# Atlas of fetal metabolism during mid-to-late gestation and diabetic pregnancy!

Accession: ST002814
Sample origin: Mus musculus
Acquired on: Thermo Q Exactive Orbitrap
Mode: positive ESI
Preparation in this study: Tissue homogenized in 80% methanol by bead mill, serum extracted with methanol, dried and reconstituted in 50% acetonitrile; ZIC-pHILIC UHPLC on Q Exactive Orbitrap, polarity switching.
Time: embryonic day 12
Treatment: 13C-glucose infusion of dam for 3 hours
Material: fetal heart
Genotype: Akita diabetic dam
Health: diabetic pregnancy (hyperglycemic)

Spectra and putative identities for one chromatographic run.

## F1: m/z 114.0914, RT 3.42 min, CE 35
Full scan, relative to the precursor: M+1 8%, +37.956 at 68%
67.004 [11]
70.066 [100] <C4H8N+ (loss of C2H4O)>
88.076 [27] <C4H10NO+ (loss of C2H2)>
98.060 [34] <C5H8NO+ (loss of CH4)>
Composition C6H12NO+; not identified further.
Chance of each structure for C6H11NO [M+H]+: 2,4,5-trimethyl-2,5-dihydro-1,3-oxazole, CC1=NC(C)OC1C (0.14) | other (0.86)

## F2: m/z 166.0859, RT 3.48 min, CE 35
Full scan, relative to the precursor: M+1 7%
103.054 [3]
107.049 [1]
108.045 [1]
118.086 [1]
120.045 [1]
120.081 [100] <C8H10N+ phenylalanine immonium>
120.113 [1]
124.087 [3]
131.049 [3]
166.085 [4] <C9H12NO2+ precursor>
[M+H]+ of C9H11NO2: Phenylalanine, NC(Cc1ccccc1)C(=O)O. Class: Carboxylic acids and derivatives.
Chance of each structure for C9H11NO2 [M+H]+: Phenylalanine, NC(Cc1ccccc1)C(=O)O (0.94) | other (0.06)

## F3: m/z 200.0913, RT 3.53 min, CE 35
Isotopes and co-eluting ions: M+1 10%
70.066 [66] <C4H8N+ (loss of C5H6O4)>
84.081 [2]
85.029 [9] <C4H5O2+ (loss of C5H9NO2)>
102.091 [2]
116.040 [1]
116.071 [100] <C5H10NO2+ (loss of C4H4O2)>
116.106 [2]
154.086 [16] <C8H12NO2+ (loss of CH2O2)>
182.081 [2]
200.091 [13] <C9H14NO4+ precursor>
C9H14NO4+; most likely C9H13NO4 as [M+H]+. No structure assigned.
Chance of each structure for C9H13NO4 [M+H]+: 1-(3-oxobutanoyl)pyrrolidine-2-carboxylic acid, CC(=O)CC(=O)N1CCCC1C(=O)O (in silico) (0.14) | 1-(4-oxobutanoyl)pyrrolidine-2-carboxylic acid, O=CCCC(=O)N1CCCC1C(=O)O (0.06) | (2-oxo-2-pyrrolidin-2-ylacetyl) propanoate, CCC(=O)OC(=O)C(=O)C1CCCN1 (0.06) | other (0.74)

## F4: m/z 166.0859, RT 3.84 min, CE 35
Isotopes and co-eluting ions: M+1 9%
103.054 [3]
107.049 [2]
120.043 [2]
120.081 [100] <C8H10N+ phenylalanine immonium>
120.113 [2]
131.049 [3]
166.086 [3] <C9H12NO2+ precursor>
[M+H]+ of C9H11NO2: Phenylalanine, NC(Cc1ccccc1)C(=O)O.
Chance of each structure for C9H11NO2 [M+H]+: Phenylalanine, NC(Cc1ccccc1)C(=O)O (0.94) | other (0.06)

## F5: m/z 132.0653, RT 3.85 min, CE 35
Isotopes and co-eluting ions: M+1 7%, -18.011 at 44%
72.045 [33] <C3H6NO+ (loss of C2H4O2)>
75.095 [2]
86.060 [22] <C4H8NO+ (loss of CH2O2)>
86.097 [7]
88.040 [8] <C3H6NO2+ (loss of C2H4O)>
90.055 [100] <C3H8NO2+ (loss of C2H2O)>
114.055 [53] <C5H8NO2+ (loss of H2O)>
132.066 [10] <C5H10NO3+ precursor>
C5H10NO3+; most likely C5H9NO3 as [M+H]+. No structure assigned. Class: Carboxylic acids and derivatives.
Chance of each structure for C5H9NO3 [M+H]+: N-Acetyl-beta-alanine, CC(=O)NCCC(=O)O (0.43) | N-acetylalanine, CC(=O)NC(C)C(=O)O (0.14) | other (0.43)

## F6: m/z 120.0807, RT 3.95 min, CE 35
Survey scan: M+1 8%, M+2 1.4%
74.060 [2]
91.054 [2] <C7H7+ (loss of CH3N)>
93.070 [6] <C7H9+ (loss of HCN)>
103.054 [18] <C8H7+ (loss of NH3)>
120.081 [100] <C8H10N+ precursor>
Composition C8H10N+; not identified further.

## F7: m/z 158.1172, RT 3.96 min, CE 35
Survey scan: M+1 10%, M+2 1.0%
53.015 [1]
58.066 [1] <C3H8N+ (loss of C5H8O2)>
76.040 [1] <C2H6NO2+ (loss of C6H10)>
80.980 [1]
83.086 [1] <C6H11+ (loss of C2H5NO2)>
95.086 [4] <C7H11+ (loss of CH5NO2)>
112.076 [3] <C6H10NO+ (loss of C2H6O)>
158.117 [100] <C8H16NO2+ precursor>
Composition C8H16NO2+; not identified further.

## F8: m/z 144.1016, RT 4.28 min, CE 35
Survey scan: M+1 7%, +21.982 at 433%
61.053 [13]
72.081 [79] <C4H10N+ (loss of C3H4O2)>
100.022 [35]
100.067 [14]
100.076 [100] <C5H10NO+ (loss of C2H4O)>
111.044 [50]
112.113 [24]
128.071 [96] <C6H10NO2+ (loss of CH4)>
Composition C7H14NO2+; not identified further.

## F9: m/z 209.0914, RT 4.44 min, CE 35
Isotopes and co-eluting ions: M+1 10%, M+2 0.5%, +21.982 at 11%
74.024 [18] <C2H4NO2+ (loss of C8H9NO)>
88.040 [3] <C3H6NO2+ (loss of C7H7NO)>
94.039 [1]
94.065 [100] <C6H8N+ (*c1ccccc1N)>
94.090 [2]
99.008 [14] <C4H3O3+ (loss of C6H10N2)>
104.050 [4] <C7H6N+ (loss of C3H7NO3)>
118.065 [17] <C8H8N+ (loss of C2H5NO3)>
120.044 [33] <C7H6NO+ (*C(=O)c1ccccc1N)>
122.060 [1]
132.044 [6] <C8H6NO+ (loss of C2H7NO2)>
136.076 [66] <C8H10NO+ (*CC(=O)c1ccccc1N)>
136.117 [1]
146.009 [1]
146.060 [95] <C9H8NO+ (loss of CH5NO2)>
146.106 [1]
150.055 [42] <C8H8NO2+ (loss of C2H5NO)>
163.086 [8] <C9H11N2O+ (loss of CH2O2)>
164.070 [12] <C9H10NO2+ (loss of CH3NO)>
174.032 [2]
174.055 [70] <C10H8NO2+ (loss of H2O + NH3)>
192.065 [55] <C10H10NO3+ (loss of NH3)>
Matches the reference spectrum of Kynurenine. Formula C10H12N2O3, ion [M+H]+, structure Nc1ccccc1C(=O)CC(N)C(=O)O.

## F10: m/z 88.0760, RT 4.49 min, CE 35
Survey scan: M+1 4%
68.050 [1]
70.066 [20] <C4H8N+ (loss of H2O)>
88.076 [100] <C4H10NO+ precursor>
C4H10NO+; most likely C4H9NO as [M+H]+. No structure assigned.
Chance of each structure: 2-(1-Aziridinyl)ethanol, OCCN1CC1 as [M+H]+ (0.18) | Morpholine, C1COCCN1 as [M+H]+ (0.06) | Diethanolamine, OCCNCCO as [M+H-H2O]+ (0.05) | pyrrolidin-3-ol, OC1CCNC1 as [M+H]+ (0.04) | other (0.67)

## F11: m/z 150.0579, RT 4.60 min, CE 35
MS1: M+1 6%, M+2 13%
56.050 [20] <C3H6N+ (loss of C2H6O2S)>
61.011 [15] <C2H5S+ (loss of C3H7NO2)>
74.024 [3] <C2H4NO2+ (loss of C3H8S)>
74.061 [5] <C3H8NO+ (loss of C2H4OS)>
85.029 [2] <C4H5O2+ (loss of CH7NS)>
87.027 [6] <C4H7S+ (loss of CH5NO2)>
102.055 [26] <C4H8NO2+ (loss of CH4S)>
104.026 [2]
104.053 [100] <C4H10NS+ (loss of CH2O2)>
104.079 [1]
105.037 [1]
130.128 [1]
133.032 [73] <C5H9O2S+ (loss of NH3)>
150.058 [17] <C5H12NO2S+ precursor>
Level 2: Methionine | C5H11NO2S | [M+H]+ | CSCCC(N)C(=O)O

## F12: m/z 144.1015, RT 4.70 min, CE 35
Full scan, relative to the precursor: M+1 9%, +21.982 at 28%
72.081 [60] <C4H10N+ (loss of C3H4O2)>
82.066 [13] <C5H8N+ (loss of C2H6O2)>
82.870 [8]
88.040 [58] <C3H6NO2+ (loss of C4H8)>
100.076 [100] <C5H10NO+ (loss of C2H4O)>
111.045 [38]
112.113 [21]
128.071 [92] <C6H10NO2+ (loss of CH4)>
129.139 [10]
142.067 [8]
Composition C7H14NO2+; not identified further.

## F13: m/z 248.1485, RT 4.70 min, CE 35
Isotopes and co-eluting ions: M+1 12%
60.081 [9] <C3H10N+ (loss of C8H12O5)>
85.006 [1]
85.029 [100] <C4H5O2+ (loss of C7H17NO3)>
87.044 [5]
103.039 [18] <C4H7O3+ (loss of C7H15NO2)>
105.055 [2]
124.087 [1]
144.102 [6] <C7H14NO2+ (loss of C4H8O3)>
145.049 [7]
171.065 [1]
189.075 [19] <C8H13O5+ (loss of C3H9N)>
248.149 [46] <C11H22NO5+ precursor>
Lipid CAR 4:0;O (C11H21NO5, [M+H]+), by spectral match.

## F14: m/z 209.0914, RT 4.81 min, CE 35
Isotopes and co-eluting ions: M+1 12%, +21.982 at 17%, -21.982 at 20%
74.024 [16] <C2H4NO2+ (loss of C8H9NO)>
94.065 [97] <C6H8N+ (*c1ccccc1N)>
99.008 [17] <C4H3O3+ (loss of C6H10N2)>
104.050 [6] <C7H6N+ (loss of C3H7NO3)>
118.065 [20] <C8H8N+ (loss of C2H5NO3)>
120.044 [37] <C7H6NO+ (*C(=O)c1ccccc1N)>
132.044 [7] <C8H6NO+ (loss of C2H7NO2)>
136.075 [60] <C8H10NO+ (*CC(=O)c1ccccc1N)>
146.060 [100] <C9H8NO+ (loss of CH5NO2)>
150.055 [50] <C8H8NO2+ (loss of C2H5NO)>
163.086 [10] <C9H11N2O+ (loss of CH2O2)>
164.071 [7] <C9H10NO2+ (loss of CH3NO)>
167.081 [3]
174.055 [66] <C10H8NO2+ (loss of H2O + NH3)>
181.202 [3]
192.065 [49] <C10H10NO3+ (loss of NH3)>
Putatively Kynurenine (C10H12N2O3, [M+H]+): c1(C(=O)CC(N)C(=O)O)ccccc1N

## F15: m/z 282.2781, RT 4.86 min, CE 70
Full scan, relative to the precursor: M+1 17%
55.019 [9] <C3H3O+>
55.055 [44] <C4H7+>
57.071 [32] <C4H9+>
67.055 [27] <C5H7+>
69.070 [100] <C5H9+>
71.086 [12] <C5H11+>
72.045 [8] <C3H6NO+>
72.081 [10] <C4H10N+>
79.055 [24] <C6H7+>
81.070 [29] <C6H9+>
83.086 [25] <C6H11+ (loss of C12H25NO)>
86.060 [10] <C4H8NO+ (loss of C14H28)>
93.070 [35] <C7H9+ (loss of C11H27NO)>
95.086 [23] <C7H11+ (loss of C11H25NO)>
97.065 [19] <C6H9O+ (loss of C12H27N)>
97.102 [9] <C7H13+ (loss of C11H23NO)>
107.086 [12] <C8H11+ (loss of C10H25NO)>
112.051 [10]
121.101 [11] <C9H13+ (loss of C9H23NO)>
134.097 [16]
152.959 [8]
229.856 [9]
276.282 [8]
Composition C18H36NO+; not identified further. Class: Fatty Acyls.

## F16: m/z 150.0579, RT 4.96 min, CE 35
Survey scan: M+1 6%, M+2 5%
56.050 [23] <C3H6N+ (loss of C2H6O2S)>
61.011 [16] <C2H5S+ (loss of C3H7NO2)>
74.024 [2] <C2H4NO2+ (loss of C3H8S)>
74.061 [5] <C3H8NO+ (loss of C2H4OS)>
84.045 [2]
85.029 [1] <C4H5O2+ (loss of CH7NS)>
87.027 [7] <C4H7S+ (loss of CH5NO2)>
102.055 [23] <C4H8NO2+ (loss of CH4S)>
104.023 [1]
104.053 [100] <C4H10NS+ (loss of CH2O2)>
104.081 [2]
132.987 [1]
133.032 [73] <C5H9O2S+ (loss of NH3)>
133.072 [1]
150.058 [17] <C5H12NO2S+ precursor>
Level 2: Methionine | C5H11NO2S | [M+H]+ | CSCCC(N)C(=O)O

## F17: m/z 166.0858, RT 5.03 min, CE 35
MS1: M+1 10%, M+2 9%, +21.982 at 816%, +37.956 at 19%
52.959 [2]
105.018 [2]
118.086 [5]
120.081 [38] <C8H10N+ (loss of CH2O2)>
121.089 [6] <C8H11N+•>
124.087 [10]
166.086 [100] <C9H12NO2+ precursor>
C9H12NO2+; most likely C9H11NO2 as [M+H]+. No structure assigned.
Chance of each structure for C9H11NO2 [M+H]+: Phenylalanine, NC(Cc1ccccc1)C(=O)O (0.29) | other (0.71)

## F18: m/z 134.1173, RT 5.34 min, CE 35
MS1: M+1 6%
56.050 [1] <C3H6N+ (loss of C3H10O2)>
58.066 [3] <C3H8N+ (loss of C3H8O2)>
59.050 [2] <C3H7O+ (loss of C3H9NO)>
70.066 [2] <C4H8N+ (loss of C2H8O2)>
81.070 [1] <C6H9+ (loss of 2 H2O + NH3)>
98.069 [2]
98.075 [1]
98.097 [100] <C6H12N+ (loss of 2 H2O)>
98.122 [2]
116.107 [43] <C6H14NO+ (loss of H2O)>
134.117 [75] <C6H16NO2+ precursor>
Putatively Diisopropanolamine (C6H15NO2, [M+H]+): CC(O)CNCC(C)O
